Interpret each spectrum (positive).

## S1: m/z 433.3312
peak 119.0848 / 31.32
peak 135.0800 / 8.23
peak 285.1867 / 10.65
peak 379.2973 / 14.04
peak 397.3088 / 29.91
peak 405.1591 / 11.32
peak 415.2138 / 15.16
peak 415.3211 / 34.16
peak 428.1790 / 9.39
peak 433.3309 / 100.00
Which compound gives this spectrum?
Main product ions: 415.3211 C27H43O3+, 397.3088 C27H41O2+, 379.2973 C27H39O+, 135.0800 C9H11O+, 119.0848 C9H11+. Ion formula C27H45O4+; adduct and structure open. Likely class: Steroids and steroid derivatives. (p = 1.00). RT 312 s.

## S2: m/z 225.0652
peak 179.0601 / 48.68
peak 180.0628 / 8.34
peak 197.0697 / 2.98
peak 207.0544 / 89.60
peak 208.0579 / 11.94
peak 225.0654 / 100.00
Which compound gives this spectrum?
phenazine-1-carboxylic acid, O=C(O)c1cccc2nc3ccccc3nc12; C13H8N2O2, [M+H]+. No standard was run. Likely class: Diazanaphthalenes. (p = 0.95). RT 236 s.
Possible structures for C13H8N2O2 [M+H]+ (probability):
phenazine-1-carboxylic acid, O=C(O)c1cccc2nc3ccccc3nc12: 0.95
other: 0.05

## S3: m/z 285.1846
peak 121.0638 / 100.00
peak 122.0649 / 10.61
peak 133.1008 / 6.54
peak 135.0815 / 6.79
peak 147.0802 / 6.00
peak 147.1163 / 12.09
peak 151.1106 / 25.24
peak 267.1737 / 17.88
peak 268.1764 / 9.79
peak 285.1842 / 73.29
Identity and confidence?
Ion formula C19H25O2+; adduct and structure open. Likely class: Steroids and steroid derivatives. (p = 1.00). RT 264 s.

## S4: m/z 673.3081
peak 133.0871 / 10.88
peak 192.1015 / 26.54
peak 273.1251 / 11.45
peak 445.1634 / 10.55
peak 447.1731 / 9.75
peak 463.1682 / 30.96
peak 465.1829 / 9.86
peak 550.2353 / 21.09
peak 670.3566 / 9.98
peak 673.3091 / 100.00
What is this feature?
C31H42FN8O8+ fits the precursor and fragments; [M+H]+ of C31H41FN8O8. Structure not assigned. RT 243 s.

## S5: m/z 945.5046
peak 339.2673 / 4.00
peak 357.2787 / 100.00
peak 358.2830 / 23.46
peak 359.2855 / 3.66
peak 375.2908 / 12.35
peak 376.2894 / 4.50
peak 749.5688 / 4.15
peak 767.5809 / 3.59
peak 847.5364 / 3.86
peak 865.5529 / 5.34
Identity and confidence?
Ion formula C48H81O14S2+; adduct and structure open. Likely class: Steroids and steroid derivatives. (p = 0.99). RT 263 s.
Possible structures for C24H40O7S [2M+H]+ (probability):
Ursodeoxycholic acid 3-sulfate, CC(CCC(=O)O)C1CCC2C3C(O)CC4CC(OS(=O)(=O)O)CCC4(C)C3CCC12C: 0.13
CC(CCC(=O)O)C1CCC2C3CCC4CC(OS(=O)(=O)O)CCC4(C)C3CC(O)C12C: 0.12
deoxycholic acid 12-sulfate, CC(CCC(=O)O)C1CCC2C3CCC4CC(O)CCC4(C)C3CC(OS(=O)(=O)O)C12C: 0.06
Chenodeoxycholic acid sulfate, CC(CCC(=O)O)C1CCC2C3C(OS(=O)(=O)O)CC4CC(O)CCC4(C)C3CCC12C: 0.04
other: 0.65

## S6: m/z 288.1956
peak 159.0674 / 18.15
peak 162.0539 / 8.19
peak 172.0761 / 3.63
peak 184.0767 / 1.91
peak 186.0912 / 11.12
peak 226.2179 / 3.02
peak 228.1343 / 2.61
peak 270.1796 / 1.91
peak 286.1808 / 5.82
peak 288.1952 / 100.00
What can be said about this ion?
Main product ions: 186.0912 C12H12NO+, 162.0539 C9H8NO2+. Ion formula C18H26NO2+; adduct and structure open. Likely class: Quinolines and derivatives. (p = 1.00). RT 319 s.

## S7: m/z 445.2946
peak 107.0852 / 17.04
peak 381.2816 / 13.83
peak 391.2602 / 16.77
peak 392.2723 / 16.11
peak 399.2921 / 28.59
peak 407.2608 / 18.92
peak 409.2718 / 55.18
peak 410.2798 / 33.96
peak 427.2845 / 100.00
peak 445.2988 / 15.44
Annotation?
Ion formula C27H41O5+; adduct and structure open. (p = 0.99). RT 288 s.

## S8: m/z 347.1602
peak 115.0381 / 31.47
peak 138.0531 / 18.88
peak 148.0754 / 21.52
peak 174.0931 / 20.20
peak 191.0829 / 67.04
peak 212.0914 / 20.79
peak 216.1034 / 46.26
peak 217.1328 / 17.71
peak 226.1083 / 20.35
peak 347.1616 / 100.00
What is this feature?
Unknown. RT 226 s.

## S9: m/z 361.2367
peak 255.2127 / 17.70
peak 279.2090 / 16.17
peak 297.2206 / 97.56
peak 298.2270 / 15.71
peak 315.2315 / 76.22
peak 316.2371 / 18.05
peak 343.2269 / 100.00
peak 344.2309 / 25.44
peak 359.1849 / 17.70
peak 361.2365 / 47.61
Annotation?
Fragment formulas: 343.2269 C22H31O3+, 315.2315 C21H31O2+, 297.2206 C21H29O+. Ion C22H33O4+, likely [M+H]+ of C22H32O4; structure open. (p = 0.93). RT 279 s.
Possible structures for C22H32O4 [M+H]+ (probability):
CC(C(=O)O)C1CCC2C3CCC4CC5CCC4(C)C3(O5)C(=O)CC12C: 0.10
CC(=O)C1(O)CCC2C3CC=C4CC(OC=O)CCC4(C)C3CCC21C: 0.03
CC(=O)C1(C(=O)O)CCC2C3CC=C4CC(O)CCC4(C)C3CCC21C: 0.03
other: 0.84

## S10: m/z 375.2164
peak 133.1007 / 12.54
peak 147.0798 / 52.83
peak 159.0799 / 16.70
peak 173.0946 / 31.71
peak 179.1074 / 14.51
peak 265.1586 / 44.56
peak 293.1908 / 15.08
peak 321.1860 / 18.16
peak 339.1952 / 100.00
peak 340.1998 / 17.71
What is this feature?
Ion C22H31O5+, likely [M+H]+ of C22H30O5; structure open. Likely class: Steroids and steroid derivatives. (p = 0.97). RT 220 s.

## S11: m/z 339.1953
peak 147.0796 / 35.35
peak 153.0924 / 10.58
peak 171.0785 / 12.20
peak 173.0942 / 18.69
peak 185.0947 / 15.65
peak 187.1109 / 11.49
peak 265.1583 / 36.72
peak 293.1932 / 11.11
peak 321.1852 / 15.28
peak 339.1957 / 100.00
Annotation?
Ion formula C22H27O3+; adduct and structure open. (p = 1.00). RT 219 s.
Possible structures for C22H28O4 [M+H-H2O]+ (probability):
vamorolone, CC1CC2C3CCC4=CC(=O)C=CC4(C)C3=CCC2(C)C1(O)C(=O)CO: 0.08
CC(C(=O)O)C1CCC2C3CCC4=CC(=O)C=CC4(C)C3C(=O)CC12C: 0.08
CC1CC2C3CCC4=CC(=O)C=CC4(C)C3=CCC2(C)C1C(=O)C(O)O: 0.05
other: 0.79

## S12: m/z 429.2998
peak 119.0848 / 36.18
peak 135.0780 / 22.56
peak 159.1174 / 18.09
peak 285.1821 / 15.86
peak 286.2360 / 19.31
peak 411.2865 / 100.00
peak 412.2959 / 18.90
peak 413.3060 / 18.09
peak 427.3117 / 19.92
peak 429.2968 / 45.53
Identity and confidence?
Ion formula C27H41O4+; adduct and structure open. (p = 0.99). RT 313 s.

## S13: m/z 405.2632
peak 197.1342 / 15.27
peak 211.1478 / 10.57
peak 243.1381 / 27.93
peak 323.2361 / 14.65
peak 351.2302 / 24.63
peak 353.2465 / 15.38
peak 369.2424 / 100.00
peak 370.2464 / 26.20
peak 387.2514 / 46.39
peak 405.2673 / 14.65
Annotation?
Ion formula C24H37O5+; adduct and structure open. Likely class: Steroids and steroid derivatives. (p = 1.00). RT 261 s.
Possible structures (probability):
7beta-hydroxy-3,12-dioxo-5beta-cholan-24-oate, CC(CCC(=O)O)C1CCC2C3C(O)CC4CC(=O)CCC4(C)C3CC(=O)C12C as [M+H]+: 0.12
CC(CCC(=O)O)C1CCC2C3C(O)CC4CC(O)CCC4(C)C3C(O)C(=O)C12C as [M+H-H2O]+: 0.03
other: 0.85

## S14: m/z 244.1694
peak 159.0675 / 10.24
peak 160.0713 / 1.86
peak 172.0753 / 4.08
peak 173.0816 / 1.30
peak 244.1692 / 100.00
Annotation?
HHQ, CCCCCCCc1cc(=O)c2ccccc2[nH]1; C16H21NO, [M+H]+. No standard was run. Likely class: Quinolines and derivatives. (p = 1.00). RT 274 s.
Possible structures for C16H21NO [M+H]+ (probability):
HHQ, CCCCCCCc1cc(=O)c2ccccc2[nH]1: 1.00
other: 0.00

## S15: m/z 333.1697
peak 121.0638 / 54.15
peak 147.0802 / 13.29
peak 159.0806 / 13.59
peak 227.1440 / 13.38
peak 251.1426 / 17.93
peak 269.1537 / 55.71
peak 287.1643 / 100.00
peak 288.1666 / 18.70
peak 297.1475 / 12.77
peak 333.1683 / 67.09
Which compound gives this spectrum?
Ion C19H25O5+, likely [M+H]+ of C19H24O5; structure open. (p = 0.99). RT 216 s.

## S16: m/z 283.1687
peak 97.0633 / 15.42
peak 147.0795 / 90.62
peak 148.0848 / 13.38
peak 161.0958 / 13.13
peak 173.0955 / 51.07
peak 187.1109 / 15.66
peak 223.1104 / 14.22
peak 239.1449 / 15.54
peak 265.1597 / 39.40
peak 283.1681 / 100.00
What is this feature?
Ion formula C19H23O2+; adduct and structure open. (p = 1.00). RT 212 s.
Possible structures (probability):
CC12C=CC(=O)C=C1CCC1C2=CCC2(C)C(=O)CCC12 as [M+H]+: 0.19
CC12C=CC(=O)C=C1CCC1C2C(O)CC2(C)C(=O)CCC12 as [M+H-H2O]+: 0.14
other: 0.67

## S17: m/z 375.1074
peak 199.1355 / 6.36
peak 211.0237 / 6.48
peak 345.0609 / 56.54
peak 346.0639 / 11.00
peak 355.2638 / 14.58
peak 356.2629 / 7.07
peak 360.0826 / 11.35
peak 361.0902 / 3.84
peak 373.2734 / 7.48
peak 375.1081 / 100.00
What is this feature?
Ion C19H19O8+, likely [M+H]+ of C19H18O8; structure open. (p = 0.95). RT 232 s.

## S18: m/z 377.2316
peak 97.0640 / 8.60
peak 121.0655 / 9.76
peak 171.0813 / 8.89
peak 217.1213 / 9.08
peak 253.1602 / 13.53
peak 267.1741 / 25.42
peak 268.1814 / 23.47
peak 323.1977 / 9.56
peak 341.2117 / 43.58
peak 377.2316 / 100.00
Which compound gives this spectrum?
Ion formula C22H33O5+; adduct and structure open. (p = 0.96). RT 226 s.
Possible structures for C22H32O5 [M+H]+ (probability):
COC1(C(=O)CO)CCC2C3CCC4=CC(=O)CCC4(C)C3C(O)CC21C: 0.11
COC(=O)C1(OC)CCC2C3CCC4=CC(=O)CCC4(C)C3C(O)CC21C: 0.11
COCC(=O)C1(O)CCC2C3CCC4=CC(=O)CCC4(C)C3C(O)CC21C: 0.06
other: 0.72

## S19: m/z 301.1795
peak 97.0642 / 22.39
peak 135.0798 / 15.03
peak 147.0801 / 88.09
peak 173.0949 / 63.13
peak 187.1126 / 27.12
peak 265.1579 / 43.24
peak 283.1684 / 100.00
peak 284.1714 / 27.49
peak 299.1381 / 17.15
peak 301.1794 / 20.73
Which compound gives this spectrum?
Fragment formulas: 283.1684 C19H23O2+, 265.1579 C19H21O+, 173.0949 C12H13O+, 147.0801 C10H11O+, 135.0798 C9H11O+, 97.0642 C6H9O+. Ion formula C19H25O3+; adduct and structure open. (p = 1.00). RT 212 s.

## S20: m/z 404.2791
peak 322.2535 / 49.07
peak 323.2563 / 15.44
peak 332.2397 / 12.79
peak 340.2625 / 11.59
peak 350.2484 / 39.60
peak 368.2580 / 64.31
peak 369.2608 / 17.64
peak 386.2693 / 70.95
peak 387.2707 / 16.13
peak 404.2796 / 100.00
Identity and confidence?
Main product ions: 386.2693 C24H36NO3+, 368.2580 C24H34NO2+, 350.2484 C24H32NO+, 340.2625 C23H34NO+, 322.2535 C23H32N+. Ion formula C24H38NO4+; adduct and structure open. Likely class: Steroids and steroid derivatives. (p = 1.00). RT 293 s.

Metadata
Species: Homo sapiens
Instrument: maXis impact HD
Study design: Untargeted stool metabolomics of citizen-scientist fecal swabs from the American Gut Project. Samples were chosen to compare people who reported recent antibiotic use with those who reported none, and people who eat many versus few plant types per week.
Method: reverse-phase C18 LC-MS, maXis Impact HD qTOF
Material: stool (fecal swab)
Extract: 90% ethanol-water
Title: American Gut Phase 1 - Metabolomics
MassIVE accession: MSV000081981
